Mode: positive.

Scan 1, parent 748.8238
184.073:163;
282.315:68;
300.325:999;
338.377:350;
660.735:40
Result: Formula only (level 4): ion C51H106NO+; adduct uncertain. tR 75.6 min.
Peak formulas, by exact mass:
  282.315 = C19H40N+
  300.325 = C19H42NO+
  338.377 = C23H48N+
  660.735 = C46H94N+

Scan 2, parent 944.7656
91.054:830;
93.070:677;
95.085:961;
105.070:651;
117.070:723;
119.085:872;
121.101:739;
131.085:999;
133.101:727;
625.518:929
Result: Likely formula C61H98O6 ([M+NH4]+, ion C61H102NO6+). tR 68.6 min.
Peak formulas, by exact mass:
  91.054 = C7H7+
  93.070 = C7H9+
  95.085 = C7H11+
  105.070 = C8H9+
  117.070 = C9H9+
  119.085 = C9H11+
  121.101 = C9H13+
  131.085 = C10H11+
  133.101 = C10H13+
  625.518 = C41H69O4+

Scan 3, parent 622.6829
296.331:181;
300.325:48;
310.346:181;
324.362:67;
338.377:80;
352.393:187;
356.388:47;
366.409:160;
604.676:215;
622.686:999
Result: Likely formula C42H87NO ([M+H]+, ion C42H88NO+). tR 71.7 min.
Peak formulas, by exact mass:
  296.331 = C20H42N+
  300.325 = C19H42NO+
  310.346 = C21H44N+
  324.362 = C22H46N+
  338.377 = C23H48N+
  352.393 = C24H50N+
  356.388 = C23H50NO+
  366.409 = C25H52N+
  604.676 = C42H86N+
  622.686 = C42H88NO+ precursor

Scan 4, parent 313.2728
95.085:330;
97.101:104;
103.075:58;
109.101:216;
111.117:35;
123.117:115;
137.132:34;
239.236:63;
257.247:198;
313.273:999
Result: Composition C19H37O3+; not identified further. Class: Glycerolipids. tR 63.0 min.
Peak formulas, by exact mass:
  95.085 = C7H11+
  97.101 = C7H13+
  103.075 = C5H11O2+
  109.101 = C8H13+
  111.117 = C8H15+
  123.117 = C9H15+
  137.132 = C10H17+
  239.236 = C16H31O+
  257.247 = C16H33O2+
  313.273 = C19H37O3+ precursor

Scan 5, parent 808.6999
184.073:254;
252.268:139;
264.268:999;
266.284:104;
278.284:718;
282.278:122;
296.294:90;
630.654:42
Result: Likely formula C49H95NO8 ([M+H-H2O]+, ion C49H94NO7+). tR 64.2 min.
Peak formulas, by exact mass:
  184.073 = C9H12O4+•
  252.268 = C17H34N+
  264.268 = C18H34N+
  266.284 = C18H36N+
  278.284 = C19H36N+
  282.278 = C18H36NO+
  296.294 = C19H38NO+
  630.654 = C43H84NO+

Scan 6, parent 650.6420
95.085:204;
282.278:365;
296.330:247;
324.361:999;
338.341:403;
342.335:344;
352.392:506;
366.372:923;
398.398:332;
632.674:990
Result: Lipid Cer 42:1;O2 (C42H83NO3, [M+H]+); chains and positions are not fixed. tR 65.1 min.
Peak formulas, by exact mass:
  95.085 = C7H11+
  282.278 = C18H36NO+
  296.330 = C20H42N+
  324.361 = C22H46N+
  338.341 = C22H44NO+
  342.335 = C21H44NO2+
  352.392 = C24H50N+
  366.372 = C24H48NO+
  398.398 = C25H52NO2+

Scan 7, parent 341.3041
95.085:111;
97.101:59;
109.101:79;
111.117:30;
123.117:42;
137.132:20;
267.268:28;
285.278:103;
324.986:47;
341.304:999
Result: Composition C21H41O3+; not identified further. tR 63.0 min.
Peak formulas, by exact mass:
  95.085 = C7H11+
  97.101 = C7H13+
  109.101 = C8H13+
  111.117 = C8H15+
  123.117 = C9H15+
  137.132 = C10H17+
  267.268 = C18H35O+
  285.278 = C18H37O2+
  341.304 = C21H41O3+ precursor

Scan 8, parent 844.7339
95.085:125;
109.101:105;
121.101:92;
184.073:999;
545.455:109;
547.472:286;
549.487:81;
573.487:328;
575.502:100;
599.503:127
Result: triacylglycerol; TG 50:4; C53H94O6; [M+NH4]+. Sum composition; the individual chains are not resolved. tR 68.6 min.
Peak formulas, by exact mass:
  95.085 = C7H11+
  109.101 = C8H13+
  121.101 = C9H13+
  545.455 = C35H61O4+
  547.472 = C35H63O4+
  549.487 = C35H65O4+
  573.487 = C37H65O4+
  575.502 = C37H67O4+
  599.503 = C39H67O4+

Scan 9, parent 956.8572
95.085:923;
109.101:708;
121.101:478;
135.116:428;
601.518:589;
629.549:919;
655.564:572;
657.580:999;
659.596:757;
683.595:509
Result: Lipid: TG 58:4 (C61H110O6, [M+NH4]+). tR 71.8 min.
Peak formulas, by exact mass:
  95.085 = C7H11+
  109.101 = C8H13+
  121.101 = C9H13+
  135.116 = C10H15+
  601.518 = C39H69O4+
  629.549 = C41H73O4+
  655.564 = C43H75O4+
  657.580 = C43H77O4+
  659.596 = C43H79O4+
  683.595 = C45H79O4+

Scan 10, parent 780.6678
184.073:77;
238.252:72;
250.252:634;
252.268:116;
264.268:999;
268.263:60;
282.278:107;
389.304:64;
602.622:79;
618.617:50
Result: Likely formula C47H91NO8 ([M+H-H2O]+, ion C47H90NO7+). tR 62.4 min.
Peak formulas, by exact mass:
  238.252 = C16H32N+
  250.252 = C17H32N+
  252.268 = C17H34N+
  264.268 = C18H34N+
  268.263 = C17H34NO+
  282.278 = C18H36NO+
  389.304 = C25H41O3+
  602.622 = C41H80NO+
  618.617 = C41H80NO2+

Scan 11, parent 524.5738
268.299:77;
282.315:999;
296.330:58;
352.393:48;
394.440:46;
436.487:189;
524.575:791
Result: Likely formula C35H74NO ([M]+, ion C35H74NO+). tR 71.3 min.
Peak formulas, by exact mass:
  268.299 = C18H38N+
  282.315 = C19H40N+
  296.330 = C20H42N+
  352.393 = C24H50N+
  394.440 = C27H56N+
  436.487 = C30H62N+
  524.575 = C35H74NO+ precursor

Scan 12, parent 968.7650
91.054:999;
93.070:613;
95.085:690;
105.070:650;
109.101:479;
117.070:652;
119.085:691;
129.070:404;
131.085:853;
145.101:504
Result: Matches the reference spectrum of TG 60:12: C63H98O6, ion [M+NH4]+. tR 68.6 min.
Peak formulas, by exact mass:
  91.054 = C7H7+
  93.070 = C7H9+
  95.085 = C7H11+
  105.070 = C8H9+
  109.101 = C8H13+
  117.070 = C9H9+
  119.085 = C9H11+
  129.070 = C10H9+
  131.085 = C10H11+
  145.101 = C11H13+

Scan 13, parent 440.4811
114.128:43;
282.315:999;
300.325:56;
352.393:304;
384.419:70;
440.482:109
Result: Composition C29H62NO+; not identified further. tR 68.7 min.
Peak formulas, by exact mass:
  114.128 = C7H16N+
  282.315 = C19H40N+
  300.325 = C19H42NO+
  352.393 = C24H50N+
  384.419 = C25H54NO+
  440.482 = C29H62NO+ precursor

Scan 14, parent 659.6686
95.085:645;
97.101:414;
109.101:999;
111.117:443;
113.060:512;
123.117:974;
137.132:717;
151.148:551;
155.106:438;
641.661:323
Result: The ion is best explained as C45H87O2+. tR 67.3 min.
Peak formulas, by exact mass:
  95.085 = C7H11+
  97.101 = C7H13+
  109.101 = C8H13+
  111.117 = C8H15+
  113.060 = C6H9O2+
  123.117 = C9H15+
  137.132 = C10H17+
  151.148 = C11H19+
  155.106 = C9H15O2+
  641.661 = C45H85O+

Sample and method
Source: Homo sapiens
Acquired on: LTQ Orbitrap Velos
Time: 0 h
Method: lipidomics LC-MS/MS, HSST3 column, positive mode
Material: primary lung fibroblasts
Treatment: mock infection (control)
Study: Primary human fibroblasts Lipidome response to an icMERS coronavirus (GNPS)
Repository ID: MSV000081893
